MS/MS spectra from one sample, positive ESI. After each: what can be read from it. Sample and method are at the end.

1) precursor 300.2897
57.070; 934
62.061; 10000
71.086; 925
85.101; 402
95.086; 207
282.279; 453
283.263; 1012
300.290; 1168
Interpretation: Losses: H3N (ammonia) to 283.263. Neutral formula C18H37NO2 ([M+H]+); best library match Palmitoylethanolamide, SMILES CCCCCCCCCCCCCCCC(=O)NCCO. Chain, branch and double-bond positions are not determined. Observed at 426 s.

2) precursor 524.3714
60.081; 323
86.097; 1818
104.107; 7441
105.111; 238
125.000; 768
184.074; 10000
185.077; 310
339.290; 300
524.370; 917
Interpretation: Assigned ions: 184.074 C5H15NO4P+, 125.000 C2H6O4P+, 104.107 C5H14NO+, 86.097 C5H12N+. [M+H]+ of LPC 18:0, C26H54NO7P (rule-based lipid annotation). Observed at 433 s.

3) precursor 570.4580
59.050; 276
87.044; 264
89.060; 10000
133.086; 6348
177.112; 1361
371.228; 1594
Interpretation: Assigned ions: 371.228 C16H35O9+, 133.086 C6H13O3+, 89.060 C4H9O2+. Likely formula C29H60O9 ([M+NH4]+, ion C29H64NO9+). (p = 0.96). Observed at 433 s.
Ranked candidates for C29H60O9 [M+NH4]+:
- CCCCCCCCCCCC(C)OCCOCCOCCOCCOCCOCCOCCOCCO: 0.26
- CCCCCCCCCCCCCOCCOCCOCCOCCOCCOCCOCCOCCO: 0.14
- CCCCCCCCCCC(CC)OCCOCCOCCOCCOCCOCCOCCOCCO (in silico): 0.04
- CCCCCCC(CCCCCC)OCCOCCOCCOCCOCCOCCOCCOCCO (in silico): 0.03
- something else: 0.53

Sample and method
Sample origin: Mus musculus
Acquired on: Q Exactive
Extract: methanol-water (1:1)
Method: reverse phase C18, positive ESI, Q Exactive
Project: ABX 3D Mouse Plates 1-16
Keywords: 3DMouse
Repository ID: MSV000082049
